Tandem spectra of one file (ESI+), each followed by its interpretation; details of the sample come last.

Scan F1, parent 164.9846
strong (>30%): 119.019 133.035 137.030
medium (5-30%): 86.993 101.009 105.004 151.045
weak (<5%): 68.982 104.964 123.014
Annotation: No annotation. Retention 1323 s.

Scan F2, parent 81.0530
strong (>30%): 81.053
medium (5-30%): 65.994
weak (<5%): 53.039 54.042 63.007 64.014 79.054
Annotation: No confident match or formula. Retention 1333 s.

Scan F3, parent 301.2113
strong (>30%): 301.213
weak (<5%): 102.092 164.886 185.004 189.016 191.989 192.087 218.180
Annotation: Unknown. Retention 1336 s.

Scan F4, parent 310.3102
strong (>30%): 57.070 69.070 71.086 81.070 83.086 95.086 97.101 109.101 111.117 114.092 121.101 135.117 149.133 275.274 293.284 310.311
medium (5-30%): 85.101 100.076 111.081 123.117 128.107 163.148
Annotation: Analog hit: FA 22:1 amide | [M+H]+ | delta -28.0313 | -C2H4. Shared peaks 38, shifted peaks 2. Formula C20H39NO, [M+H]+. Probably C2H4 fewer (chain two carbons shorter); the site is not known. Retention 1352 s.
Annotated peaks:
- 57.070 C4H9+
- 69.070 C5H9+
- 71.086 C5H11+
- 81.070 C6H9+
- 83.086 C6H11+
- 85.101 C6H13+
- 95.086 C7H11+
- 97.101 C7H13+
- 100.076 C5H10NO+
- 109.101 C8H13+
- 111.081 C7H11O+
- 111.117 C8H15+
- 114.092 C6H12NO+
- 121.101 C9H13+
- 123.117 C9H15+
- 128.107 C7H14NO+
- 135.117 C10H15+
- 149.133 C11H17+
- 163.148 C12H19+
- 275.274 C20H35+ (loss of H2O + NH3)
- 293.284 C20H37O+ (loss of NH3)
- 310.311 C20H40NO+ (precursor)

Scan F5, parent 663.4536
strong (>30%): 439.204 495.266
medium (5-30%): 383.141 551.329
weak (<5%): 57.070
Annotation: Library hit: Tris(2,4-di-tert-butylphenyl)phosphate; C42H63O4P; [M+H]+; CC(C)(C)c1ccc(OP(=O)(Oc2ccc(C(C)(C)C)cc2C(C)(C)C)Oc2ccc(C(C)(C)C)cc2C(C)(C)C)c(C(C)(C)C)c1. Retention 1388 s.
Annotated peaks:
- 383.141 C22H24O4P+
- 439.204 C26H32O4P+
- 495.266 C30H40O4P+
- 551.329 C34H48O4P+

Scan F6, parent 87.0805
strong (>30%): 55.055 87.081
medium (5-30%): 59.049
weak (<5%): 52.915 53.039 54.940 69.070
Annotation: Ion C5H11O+, likely [M+H]+ of C5H10O; structure open. Likely class: Organooxygen compounds. Estimated probability 1.00. Retention 1388 s.
Chance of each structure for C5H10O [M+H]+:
- Pentanal, CCCCC=O (0.06)
- 2-Pentanone, CCCC(C)=O (0.05)
- Isovaleraldehyde, CC(C)CC=O (0.05)
- none of these (0.84)
Annotated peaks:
- 55.055 C4H7+ (loss of CH4O)
- 59.049 C3H7O+ (loss of C2H4)
- 69.070 C5H9+ (loss of H2O)
- 87.081 C5H11O+ (precursor)

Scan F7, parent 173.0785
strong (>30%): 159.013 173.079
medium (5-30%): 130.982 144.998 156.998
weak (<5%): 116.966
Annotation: No annotation. Retention 1391 s.

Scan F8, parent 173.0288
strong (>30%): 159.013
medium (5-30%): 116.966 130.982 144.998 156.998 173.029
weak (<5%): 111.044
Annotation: Unknown. Retention 1392 s.

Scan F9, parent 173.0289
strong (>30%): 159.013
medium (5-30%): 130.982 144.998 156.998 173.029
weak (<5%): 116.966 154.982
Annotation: No confident match or formula. Retention 1403 s.

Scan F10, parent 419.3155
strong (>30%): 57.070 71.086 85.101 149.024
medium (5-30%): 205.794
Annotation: Level 4: C26H43O4+. Retention 1404 s.
Annotated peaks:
- 57.070 C4H9+
- 71.086 C5H11+
- 85.101 C6H13+
- 149.024 C8H5O3+

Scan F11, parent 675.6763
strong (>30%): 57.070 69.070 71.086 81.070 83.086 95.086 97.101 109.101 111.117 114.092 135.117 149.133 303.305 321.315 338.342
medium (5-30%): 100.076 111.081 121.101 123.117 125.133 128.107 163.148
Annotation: Composition C44H87N2O2+; not identified further. Estimated probability 0.99. Retention 1407 s.
Annotated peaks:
- 57.070 C4H9+
- 69.070 C5H9+
- 71.086 C5H11+
- 81.070 C6H9+
- 83.086 C6H11+
- 95.086 C7H11+
- 97.101 C7H13+
- 100.076 C5H10NO+
- 109.101 C8H13+
- 111.081 C7H11O+
- 111.117 C8H15+
- 114.092 C6H12NO+
- 121.101 C9H13+
- 123.117 C9H15+
- 125.133 C9H17+
- 128.107 C7H14NO+
- 135.117 C10H15+
- 149.133 C11H17+
- 163.148 C12H19+
- 303.305 C22H39+
- 321.315 C22H41O+
- 338.342 C22H44NO+

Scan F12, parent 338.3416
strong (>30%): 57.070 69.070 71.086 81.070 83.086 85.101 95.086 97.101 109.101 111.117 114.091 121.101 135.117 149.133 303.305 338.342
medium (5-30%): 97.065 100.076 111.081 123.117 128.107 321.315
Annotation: Composition C22H44NO+; not identified further. Likely class: Fatty Acyls. Possibly formed in the source. Estimated probability 1.00. Retention 1410 s.
Annotated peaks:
- 57.070 C4H9+
- 69.070 C5H9+
- 71.086 C5H11+
- 81.070 C6H9+
- 83.086 C6H11+
- 85.101 C6H13+
- 95.086 C7H11+
- 97.065 C6H9O+
- 97.101 C7H13+
- 100.076 C5H10NO+
- 109.101 C8H13+
- 111.081 C7H11O+
- 111.117 C8H15+
- 114.091 C6H12NO+
- 121.101 C9H13+
- 123.117 C9H15+
- 128.107 C7H14NO+
- 135.117 C10H15+
- 149.133 C11H17+
- 303.305 C22H39+ (loss of H2O + NH3)
- 321.315 C22H41O+ (loss of NH3)
- 338.342 C22H44NO+ (precursor)

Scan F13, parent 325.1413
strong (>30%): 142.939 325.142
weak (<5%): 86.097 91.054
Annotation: No confident match or formula. Retention 1416 s.

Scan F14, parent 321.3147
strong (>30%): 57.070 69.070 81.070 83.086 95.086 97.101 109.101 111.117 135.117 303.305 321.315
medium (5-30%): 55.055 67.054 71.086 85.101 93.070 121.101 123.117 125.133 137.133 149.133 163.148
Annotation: Composition C22H41O+; not identified further. Likely class: Fatty Acyls. Estimated probability 1.00. Retention 1420 s.
Annotated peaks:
- 55.055 C4H7+
- 57.070 C4H9+
- 67.054 C5H7+
- 69.070 C5H9+
- 71.086 C5H11+
- 81.070 C6H9+
- 83.086 C6H11+
- 85.101 C6H13+
- 93.070 C7H9+
- 95.086 C7H11+
- 97.101 C7H13+
- 109.101 C8H13+
- 111.117 C8H15+
- 121.101 C9H13+
- 123.117 C9H15+
- 125.133 C9H17+
- 135.117 C10H15+
- 137.133 C10H17+
- 149.133 C11H17+
- 163.148 C12H19+
- 303.305 C22H39+ (loss of H2O)
- 321.315 C22H41O+ (precursor)

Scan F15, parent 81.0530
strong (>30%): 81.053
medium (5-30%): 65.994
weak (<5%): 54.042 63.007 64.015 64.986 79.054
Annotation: Unassigned. Retention 1421 s.

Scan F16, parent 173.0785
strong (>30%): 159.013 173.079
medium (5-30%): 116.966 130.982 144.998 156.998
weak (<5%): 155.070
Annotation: Unassigned. Retention 1424 s.

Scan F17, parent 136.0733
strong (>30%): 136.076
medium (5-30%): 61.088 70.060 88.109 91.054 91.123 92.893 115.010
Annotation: No confident match or formula. Retention 1424 s.

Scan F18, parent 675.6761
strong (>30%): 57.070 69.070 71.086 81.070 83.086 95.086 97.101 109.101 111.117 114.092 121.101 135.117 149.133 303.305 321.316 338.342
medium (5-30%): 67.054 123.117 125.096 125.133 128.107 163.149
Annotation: Composition C44H87N2O2+; not identified further. Likely class: Fatty Acyls. Estimated probability 0.99. Retention 1428 s.
Annotated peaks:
- 57.070 C4H9+
- 67.054 C5H7+
- 69.070 C5H9+
- 71.086 C5H11+
- 81.070 C6H9+
- 83.086 C6H11+
- 95.086 C7H11+
- 97.101 C7H13+
- 109.101 C8H13+
- 111.117 C8H15+
- 114.092 C6H12NO+
- 121.101 C9H13+
- 123.117 C9H15+
- 125.096 C8H13O+
- 125.133 C9H17+
- 128.107 C7H14NO+
- 135.117 C10H15+
- 149.133 C11H17+
- 163.149 C12H19+
- 303.305 C22H39+
- 321.316 C22H41O+
- 338.342 C22H44NO+

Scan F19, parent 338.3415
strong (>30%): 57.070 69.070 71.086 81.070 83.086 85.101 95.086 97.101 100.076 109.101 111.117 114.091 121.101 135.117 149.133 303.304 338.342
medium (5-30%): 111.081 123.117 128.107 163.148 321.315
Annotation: Composition C22H44NO+; not identified further. Likely class: Fatty Acyls. Possibly formed in the source. Estimated probability 1.00. Retention 1430 s.
Annotated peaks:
- 57.070 C4H9+
- 69.070 C5H9+
- 71.086 C5H11+
- 81.070 C6H9+
- 83.086 C6H11+
- 85.101 C6H13+
- 95.086 C7H11+
- 97.101 C7H13+
- 100.076 C5H10NO+
- 109.101 C8H13+
- 111.081 C7H11O+
- 111.117 C8H15+
- 114.091 C6H12NO+
- 121.101 C9H13+
- 123.117 C9H15+
- 128.107 C7H14NO+
- 135.117 C10H15+
- 149.133 C11H17+
- 163.148 C12H19+
- 303.304 C22H39+ (loss of H2O + NH3)
- 321.315 C22H41O+ (loss of NH3)
- 338.342 C22H44NO+ (precursor)

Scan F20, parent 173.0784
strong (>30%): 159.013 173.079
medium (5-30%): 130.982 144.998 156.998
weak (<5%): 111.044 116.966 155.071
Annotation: No confident match or formula. Retention 1435 s.

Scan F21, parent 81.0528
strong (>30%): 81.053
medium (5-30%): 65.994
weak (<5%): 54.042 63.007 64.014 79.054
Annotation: Unknown. Retention 1443 s.

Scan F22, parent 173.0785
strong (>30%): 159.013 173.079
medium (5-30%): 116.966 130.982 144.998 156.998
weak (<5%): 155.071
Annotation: Unassigned. Retention 1445 s.

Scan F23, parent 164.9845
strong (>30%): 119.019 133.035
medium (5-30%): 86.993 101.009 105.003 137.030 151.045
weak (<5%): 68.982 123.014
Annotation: Not annotated. Retention 1454 s.

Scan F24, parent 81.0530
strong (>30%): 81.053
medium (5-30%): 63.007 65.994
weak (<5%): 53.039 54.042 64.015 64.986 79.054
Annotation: Unassigned. Retention 1456 s.

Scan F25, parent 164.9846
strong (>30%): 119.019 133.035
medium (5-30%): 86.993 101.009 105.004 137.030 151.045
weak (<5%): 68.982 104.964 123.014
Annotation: No annotation. Retention 1465 s.

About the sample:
Acquired on: Q Exactive HF
Material: river surface water
Setting: river, Luxembourg monitoring
Method: LC-HRMS Q Exactive HF, positive mode
Extract: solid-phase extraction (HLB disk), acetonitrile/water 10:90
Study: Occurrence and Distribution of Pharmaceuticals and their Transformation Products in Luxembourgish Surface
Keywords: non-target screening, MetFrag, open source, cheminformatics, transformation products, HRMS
